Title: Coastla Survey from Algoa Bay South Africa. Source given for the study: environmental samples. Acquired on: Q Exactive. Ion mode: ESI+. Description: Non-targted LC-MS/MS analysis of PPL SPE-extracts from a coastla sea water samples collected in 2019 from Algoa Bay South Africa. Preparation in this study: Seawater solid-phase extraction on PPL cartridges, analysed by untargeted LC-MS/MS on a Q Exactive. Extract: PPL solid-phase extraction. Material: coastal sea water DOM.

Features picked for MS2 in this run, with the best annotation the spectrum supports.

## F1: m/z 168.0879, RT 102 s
82.0405 141 C3H4N3+ (C3H6N2O lost)
83.0245 12
86.0353 15
109.0512 13
111.0668 25
123.0667 19
126.0551 24
126.0913 21
141.0771 18
150.0774 999 C6H8N5+ (H2O lost)
168.0879 605 C6H10N5O+ (precursor)
-> Ion C6H10N5O+, likely [M+H]+ of C6H9N5O; structure open. (p = 0.91)

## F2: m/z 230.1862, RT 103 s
83.0498 5
84.0562 21 C3H6N3+
84.0814 14 C5H10N+
85.0289 13 C4H5O2+
86.0971 9 C5H12N+
98.0605 6
111.0442 10 C6H7O2+
126.1027 137 C6H12N3+
128.0708 7
133.0522 5
144.1131 90 C6H14N3O+ (C5H10O lost)
156.1132 67 C7H14N3O+ (C4H10O lost)
185.0921 34
195.0773 6
212.1758 200 C11H22N3O+ (H2O lost)
230.1863 999 C11H24N3O2+ (precursor)
-> Best ion formula, uncertain: C11H24N3O2+. (p = 0.90)

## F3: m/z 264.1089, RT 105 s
95.0495 21
135.0303 10
152.0566 999 C5H6N5O+
153.0407 47 C5H5N4O2+
264.1087 899 C11H14N5O3+ (precursor)
-> Ion C11H14N5O3+, likely [M+H]+ of C11H13N5O3; structure open. (p = 0.97).
Chance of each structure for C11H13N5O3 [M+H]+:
Filociclovir, Nc1nc2c(ncn2C=C2CC2(CO)CO)c(=O)[nH]1, p=30%
C=C1C(O)C(O)CC1n1cnc2c(=O)[nH]c(N)nc21, p=4%
Nc1nc2c(ncn2C=C2CC2C(O)CO)c(=O)[nH]1, p=4%
Nc1nc2c(ncn2C2C=C(CO)C(O)C2)c(=O)[nH]1, p=3%
other, p=59%

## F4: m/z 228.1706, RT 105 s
84.0562 20 C3H6N3+
84.0813 89 C5H10N+
86.0605 46 C4H8NO+
86.0969 48 C5H12N+
95.0859 20 C7H11+
110.0966 22 C7H12N+
112.0762 20 C6H10NO+
114.0916 229 C6H12NO+
115.0869 67 C5H11N2O+
126.1026 115 C6H12N3+
138.1023 21 C7H12N3+ (C4H10O2 lost)
143.1179 176 C7H15N2O+ (C4H7NO lost)
144.1130 54 C6H14N3O+ (C5H8O lost)
154.0862 53 C8H12NO2+ (C3H10N2 lost)
169.1332 65 C9H17N2O+ (C2H5NO lost)
196.1459 21
210.1613 116 C11H20N3O+ (H2O lost)
228.1710 999 C11H22N3O2+ (precursor)
-> Ion C11H22N3O2+, likely [M+H]+ of C11H21N3O2; structure open. Class: Carboxylic acids and derivatives. (p = 0.83)

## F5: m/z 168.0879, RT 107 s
82.0405 161 C3H4N3+ (C3H6N2O lost)
83.0245 14
86.0354 20
109.0511 17
111.0668 25
123.0667 15
126.0551 17
126.0914 14
141.0771 22
150.0774 999 C6H8N5+ (H2O lost)
168.0880 619 C6H10N5O+ (precursor)
-> Ion C6H10N5O+, likely [M+H]+ of C6H9N5O; structure open. (p = 0.91)

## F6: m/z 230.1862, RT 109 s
84.0560 8 C3H6N3+
84.0812 12 C5H10N+
96.0560 36 C4H6N3+
112.0761 14 C6H10NO+
126.1026 48 C6H12N3+
129.1022 7 C6H13N2O+
138.1025 124
144.1131 24 C6H14N3O+ (C5H10O lost)
156.1131 130 C7H14N3O+ (C4H10O lost)
185.0926 8
185.1286 14 C9H17N2O2+ (C2H7N lost)
194.1651 37 C11H20N3+ (2 H2O lost)
198.1120 6
212.1757 155 C11H22N3O+ (H2O lost)
230.1862 999 C11H24N3O2+ (precursor)
-> Composition C11H24N3O2+; not identified further. (p = 0.94)

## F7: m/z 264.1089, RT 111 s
95.0497 21
135.0303 12
152.0566 999 C5H6N5O+
153.0407 45 C5H5N4O2+
264.1087 939 C11H14N5O3+ (precursor)
-> Ion C11H14N5O3+, likely [M+H]+ of C11H13N5O3; structure open. (p = 0.97).
Chance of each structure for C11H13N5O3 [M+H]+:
Filociclovir, Nc1nc2c(ncn2C=C2CC2(CO)CO)c(=O)[nH]1, p=30%
C=C1C(O)C(O)CC1n1cnc2c(=O)[nH]c(N)nc21, p=4%
Nc1nc2c(ncn2C=C2CC2C(O)CO)c(=O)[nH]1, p=4%
Nc1nc2c(ncn2C2C=C(CO)C(O)C2)c(=O)[nH]1, p=3%
other, p=59%

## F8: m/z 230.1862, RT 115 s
84.0813 9 C5H10N+
86.0354 10
86.0970 7 C5H12N+
96.0561 41 C4H6N3+
112.0760 39 C6H10NO+
126.1027 35 C6H12N3+
129.1023 14 C6H13N2O+
138.1025 147
144.1130 13 C6H14N3O+ (C5H10O lost)
156.1131 140 C7H14N3O+ (C4H10O lost)
185.0921 8
185.1284 37 C9H17N2O2+ (C2H7N lost)
194.1652 42 C11H20N3+ (2 H2O lost)
198.1119 9
212.1757 149 C11H22N3O+ (H2O lost)
230.1862 999 C11H24N3O2+ (precursor)
-> Composition C11H24N3O2+; not identified further. (p = 0.94)

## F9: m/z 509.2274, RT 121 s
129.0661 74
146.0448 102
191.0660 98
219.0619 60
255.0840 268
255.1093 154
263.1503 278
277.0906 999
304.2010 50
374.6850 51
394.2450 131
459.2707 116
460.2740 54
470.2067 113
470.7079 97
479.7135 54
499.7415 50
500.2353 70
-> Not annotated.

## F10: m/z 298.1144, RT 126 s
100.0509 84 C3H6N3O+
111.0556 113 C5H7N2O+
139.0502 463 C6H7N2O2+
143.0815 51 C6H11N2O2+
153.0661 28
171.0764 126 C7H11N2O3+
181.0720 143 C7H9N4O2+
193.0720 457 C8H9N4O2+
209.0669 566 C8H9N4O3+ (C3H7NO2 lost)
220.0829 34
221.0668 999 C9H9N4O3+ (C2H7NO2 lost)
223.0823 29
235.0826 37
238.0932 389 C9H12N5O3+ (C2H4O2 lost)
248.0779 36
252.1090 32
266.0884 68 C10H12N5O4+ (CH4O lost)
270.1195 144 C10H16N5O4+ (CO lost)
-> Composition C11H16N5O5+; not identified further. (p = 1.00)

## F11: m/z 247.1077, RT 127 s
100.0762 369 C5H10NO+
120.0809 86 C8H10N+
131.0015 68
133.0285 167 C8H5O2+
148.0393 999 C8H6NO2+ (C5H9NO lost)
160.0394 93 C9H6NO2+ (C4H9NO lost)
179.1294 92
180.1129 58
188.0705 108 C11H10NO2+ (C2H5NO lost)
193.0833 498
202.0859 87 C12H12NO2+ (CH3NO lost)
205.0827 127
215.0890 182
219.0547 84
219.0953 117
223.0940 69
230.0811 753 C13H12NO3+ (NH3 lost)
247.1082 474 C13H15N2O3+ (precursor)
-> Composition C13H15N2O3+; not identified further. (p = 0.99)

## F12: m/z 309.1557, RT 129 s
81.0452 29 C4H5N2+
122.0714 205 C6H8N3+
124.0758 27
126.0220 81
142.0863 42 C7H12NO2+
165.1135 41
184.0968 82 C9H14NO3+
189.1132 35
210.0792 36 C13H10N2O+•
211.1188 100 C9H15N4O2+ (C5H6O2 lost)
223.0383 31
251.2118 44
261.1344 113 C13H17N4O2+ (CH4O2 lost)
263.1059 18
279.1451 83 C13H19N4O3+ (CH2O lost)
291.1008 41
291.1448 337 C14H19N4O3+ (H2O lost)
309.1554 999 C14H21N4O4+ (precursor)
-> Best ion formula, uncertain: C14H21N4O4+. (p = 0.67)

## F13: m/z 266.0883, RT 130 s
100.0510 85 C3H6N3O+
100.0761 93
101.0794 51
111.0556 164 C5H7N2O+
115.0869 63
139.0502 482 C6H7N2O2+
148.0393 120 C8H6NO2+
149.0427 173
171.1492 107
175.1189 238
193.0720 638 C8H9N4O2+ (C2H3NO2 lost)
209.0669 66 C8H9N4O3+ (C2H3NO lost)
221.0669 999 C9H9N4O3+ (CH3NO lost)
231.0844 317
236.1505 47
238.0933 458 C9H12N5O3+ (CO lost)
248.1105 436
266.0877 51 C10H12N5O4+ (precursor)
-> Composition C10H12N5O4+; not identified further. (p = 0.97)

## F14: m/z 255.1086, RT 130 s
85.0402 23 C3H5N2O+
94.0655 16 C6H8N+
100.0761 30 C5H10NO+
107.0607 12 C6H7N2+
110.0603 13 C6H8NO+
126.0300 17 C4H4N3O2+
127.0867 29 C6H11N2O+
128.0455 19 C4H6N3O2+
136.0869 12 C7H10N3+
138.0298 100 C5H4N3O2+
169.0472 21
169.0716 12 C6H9N4O2+ (C4H6O2 lost)
180.0767 105 C8H10N3O2+ (C2H5NO2 lost)
184.1080 12 C8H14N3O2+ (C2HNO2 lost)
198.0872 77 C8H12N3O3+ (C2H3NO lost)
227.1138 14 C9H15N4O3+ (CO lost)
237.0976 34
255.1085 999 C10H15N4O4+ (precursor)
-> Ion C10H15N4O4+, likely [M+H]+ of C10H14N4O4; structure open. (p = 0.95)

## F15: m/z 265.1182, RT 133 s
100.0761 309 C5H10NO+
133.0284 94 C8H5O2+
148.0392 666 C8H6NO2+
160.0392 44 C9H6NO2+
171.1492 15
175.1190 39
186.0548 15
188.0705 52 C11H10NO2+ (C2H7NO2 lost)
192.1017 19
202.0862 42 C12H12NO2+ (CH5NO2 lost)
219.1128 82 C12H15N2O2+ (CH2O2 lost)
229.0975 13
230.0810 694 C13H12NO3+ (H2O + NH3 lost)
247.1076 999 C13H15N2O3+ (H2O lost)
248.0916 12
265.1180 47 C13H17N2O4+ (precursor)
-> Ion C13H17N2O4+, likely [M+H]+ of C13H16N2O4; structure open. (p = 0.96)

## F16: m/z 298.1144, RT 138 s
100.0509 75 C3H6N3O+
111.0555 113 C5H7N2O+
139.0501 436 C6H7N2O2+
143.0813 50 C6H11N2O2+
153.0658 23
171.0762 131 C7H11N2O3+
181.0719 148 C7H9N4O2+
193.0719 441 C8H9N4O2+
209.0667 601 C8H9N4O3+ (C3H7NO2 lost)
220.0827 37
221.0667 999 C9H9N4O3+ (C2H7NO2 lost)
223.0823 28
235.0823 40
238.0931 410 C9H12N5O3+ (C2H4O2 lost)
248.0775 36
252.1086 34
266.0880 72
270.1193 153
-> Composition C11H16N5O5+; not identified further. (p = 1.00)

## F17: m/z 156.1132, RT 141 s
84.0813 20
86.0969 999 C5H12N+ (C2H2N2O lost)
128.1183 207 C6H14N3+ (CO lost)
156.1131 517 C7H14N3O+ (precursor)
-> Ion C7H14N3O+, likely [M+H]+ of C7H13N3O; structure open. (p = 0.98).
Chance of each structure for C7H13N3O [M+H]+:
2-amino-4-butyl-1,4-dihydroimidazol-5-one, CCCCC1N=C(N)NC1=O, p=15%
2-amino-4,4-diethyl-1H-imidazol-5-one, CCC1(CC)N=C(N)NC1=O, p=10%
2-amino-4-(2-methylpropyl)-1,4-dihydroimidazol-5-one, CC(C)CC1N=C(N)NC1=O, p=5%
other, p=70%

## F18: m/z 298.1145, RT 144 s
89.0602 106 C4H9O2+
100.0510 74 C3H6N3O+
103.0394 194 C4H7O3+
106.0074 61
111.0556 107 C5H7N2O+
131.0704 65 C6H11O3+
133.0858 120 C6H13O3+
139.0502 397 C6H7N2O2+
171.0764 91 C7H11N2O3+
181.0719 134 C7H9N4O2+
193.0720 387 C8H9N4O2+
207.1231 127
209.0669 610 C8H9N4O3+ (C3H7NO2 lost)
221.0668 999 C9H9N4O3+ (C2H7NO2 lost)
238.0934 422 C9H12N5O3+ (C2H4O2 lost)
253.1281 243
266.0871 65
270.1196 144 C10H16N5O4+ (CO lost)
-> Composition C11H16N5O5+; not identified further. (p = 1.00)

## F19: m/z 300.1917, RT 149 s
85.0766 800 C4H9N2+
86.0969 125 C5H12N+
89.0602 334
95.0860 338 C7H11+
116.0709 262 C5H10NO2+
121.0650 412 C8H9O+
133.0860 201
135.0806 185 C9H11O+
138.0914 175 C8H12NO+
156.1020 330 C8H14NO2+
163.0753 394 C10H11O2+
180.1019 185 C10H14NO2+
198.1125 413 C10H16NO3+
247.1440 450 C14H19N2O2+ (2 H2O + NH3 lost)
265.1548 223 C14H21N2O3+ (H2O + NH3 lost)
282.1812 567 C14H24N3O3+ (H2O lost)
283.1750 159
300.1921 999 C14H26N3O4+ (precursor)
-> Best ion formula, uncertain: C14H26N3O4+. (p = 0.77)

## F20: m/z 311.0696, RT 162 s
84.0813 20
86.0970 48
92.0172 17
95.0497 38
105.0339 770 C7H5O+
118.0654 19
120.0114 22
120.9956 215 C3H5O3S+
126.1279 16
138.0220 565 C3H8NO3S+
146.0600 90 C9H8NO+
174.0550 999 C10H8NO2+
192.0655 112 C10H10NO3+
206.1289 16
209.1168 28
237.1111 28
252.1343 52
293.1523 21
-> Composition C13H15N2O5S+; not identified further. (p = 0.94)

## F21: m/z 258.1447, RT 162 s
84.0450 29 C4H6NO+
84.0813 35 C5H10N+
86.0969 190 C5H12N+
99.0557 575 C4H7N2O+
100.0763 37 C5H10NO+
101.0712 48 C4H9N2O+
127.0503 109 C5H7N2O2+
130.0863 40 C6H12NO2+
132.1020 107 C6H14NO2+
141.1389 54 C8H17N2+
158.1014 37
158.1173 64 C8H16NO2+
169.1335 145 C9H17N2O+ (C2H3NO3 lost)
195.1129 101 C10H15N2O2+ (CH5NO2 lost)
212.1393 130 C10H18N3O2+ (CH2O2 lost)
214.1183 68 C9H16N3O3+ (C2H4O lost)
215.1392 157 C10H19N2O3+ (HNCO lost)
258.1448 999 C11H20N3O4+ (precursor)
-> Ion C11H20N3O4+, likely [M+H]+ of C11H19N3O4; structure open. Class: Carboxylic acids and derivatives. (p = 0.84)

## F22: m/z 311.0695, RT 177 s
92.0170 25
95.0496 39
99.0557 24
105.0338 831 C7H5O+
118.0652 11
120.0117 23
120.9956 219 C3H5O3S+
138.0220 576 C3H8NO3S+
146.0601 63 C9H8NO+
174.0550 999 C10H8NO2+
189.0327 32
192.0654 78 C10H10NO3+
209.1169 12
275.0480 10
311.0692 13 C13H15N2O5S+ (precursor)
-> Composition C13H15N2O5S+; not identified further. (p = 0.94)

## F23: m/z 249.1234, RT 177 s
107.0874 20
111.0814 20
119.0873 24
121.0776 41
161.0973 21
175.1127 22
188.0939 47
189.1031 104 C11H13N2O+ (C2H4O2 lost)
189.1282 26
191.9968 20
203.0592 57
203.1186 67 C12H15N2O+ (CH2O2 lost)
216.0894 89
221.0698 67
231.0547 31
231.1131 999 C13H15N2O2+ (H2O lost)
231.1352 48
249.1232 574 C13H17N2O3+ (precursor)
-> Composition C13H17N2O3+; not identified further. (p = 1.00).
Chance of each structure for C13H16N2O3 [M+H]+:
CC1=C(N2CC2)C(=O)C(CCO)=C(N2CC2)C1=O, p=7%
Cc1c(CO)c2c(n1C)C(=O)C=C(N(C)C)C2=O, p=7%
other, p=86%

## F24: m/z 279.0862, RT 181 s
111.0443 561 C6H7O2+
139.0752 39 C8H11O2+
149.0596 81 C9H9O2+
151.0389 43 C8H7O3+
163.0752 96 C10H11O2+
167.0702 30
169.0493 29
177.0546 32 C10H9O3+
179.0337 36 C9H7O4+
181.0857 26
191.0701 263 C11H11O3+ (C3H4O3 lost)
193.0494 80 C10H9O4+ (C4H6O2 lost)
195.0651 56 C10H11O4+ (C4H4O2 lost)
219.0650 767 C12H11O4+ (C2H4O2 lost)
221.0442 371 C11H9O5+ (C3H6O lost)
233.0802 73
261.0754 254 C14H13O5+ (H2O lost)
279.0862 999 C14H15O6+ (precursor)
-> Composition C14H15O6+; not identified further. (p = 1.00)

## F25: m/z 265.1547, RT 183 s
87.0446 14
103.0393 37 C4H7O3+
104.0708 14
120.0810 44 C8H10N+
136.0618 98
162.0413 21
177.1034 17
178.1098 16
203.1181 18
204.1252 20
205.1341 24
205.9999 19
219.1493 286 C13H19N2O+ (CH2O2 lost)
220.0960 16
229.1359 21
233.1404 38
247.1443 844 C14H19N2O2+ (H2O lost)
265.1545 999 C14H21N2O3+ (precursor)
-> Ion C14H21N2O3+, likely [M+H]+ of C14H20N2O3; structure open. (p = 0.92)

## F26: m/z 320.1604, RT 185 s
84.0813 805 C5H10N+
85.0653 58 C5H9O+
110.0603 62 C6H8NO+
120.0810 291 C8H10N+
163.0501 549 C8H7N2O2+
173.0919 56 C7H13N2O3+
175.0868 84 C10H11N2O+
181.0973 70 C9H13N2O2+
191.0814 519 C10H11N2O2+
215.0812 147 C12H11N2O2+
221.0920 52 C11H13N2O3+ (C5H9NO lost)
257.1282 430 C15H17N2O2+ (CH5NO2 lost)
260.1026 158 C13H14N3O3+ (C3H8O lost)
261.0868 343 C13H13N2O4+ (C3H9N lost)
284.1389 80
302.1495 358
303.1349 50 C16H19N2O4+ (NH3 lost)
320.1604 999 C16H22N3O4+ (precursor)
-> Ion C16H22N3O4+, likely [M+H]+ of C16H21N3O4; structure open. (p = 0.86).
Chance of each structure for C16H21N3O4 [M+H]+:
NCCCCC(C(=O)O)N1C(=O)NC(Cc2ccccc2)C1=O (in silico), p=10%
other, p=90%

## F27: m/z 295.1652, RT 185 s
84.0814 81 C5H10N+
86.0970 52 C5H12N+
105.0339 41 C7H5O+
120.0810 187 C8H10N+
154.0610 76
161.1073 210 C10H13N2+
162.1150 53 C10H14N2+•
163.1236 49 C10H15N2+
180.0404 74
189.1026 204 C11H13N2O+
221.1287 141 C12H17N2O2+ (C3H6O2 lost)
231.1137 117 C13H15N2O2+ (C2H8O2 lost)
232.1161 35
260.1107 68
263.1388 412 C14H19N2O3+ (CH4O lost)
277.1176 29
277.1512 44
295.1652 999 C15H23N2O4+ (precursor)
-> Best ion formula, uncertain: C15H23N2O4+. (p = 0.65)

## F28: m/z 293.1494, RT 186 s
84.0816 7
85.0290 8
86.0972 5
120.0812 6
147.0916 138 C9H11N2+
161.1073 47 C10H13N2+
173.1082 10
174.1150 15
203.1179 63 C12H15N2O+ (C3H6O3 lost)
231.9903 5
233.1285 321 C13H17N2O2+ (C2H4O2 lost)
243.1133 5
261.1235 11
275.1384 22
278.1258 6
293.1494 999 C15H21N2O4+ (precursor)
-> Composition C15H21N2O4+; not identified further. (p = 0.96)

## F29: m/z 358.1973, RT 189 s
82.0657 80 C5H8N+
86.0970 59 C5H12N+
100.0761 147 C5H10NO+
125.1073 64 C7H13N2+
126.0551 202 C6H8NO2+
127.0502 71 C5H7N2O2+
163.0867 59 C9H11N2O+
181.0971 400 C9H13N2O2+
195.1128 77 C10H15N2O2+
199.1075 52 C9H15N2O3+
209.0920 177 C10H13N2O3+
214.1006 67
215.1388 58 C10H19N2O3+
227.1023 92 C10H15N2O4+
233.1490 60
245.1129 54 C10H17N2O5+
340.1866 999 C16H26N3O5+ (H2O lost)
358.1996 766 C16H28N3O6+ (precursor)
-> Composition C16H28N3O6+; not identified further. (p = 0.99)
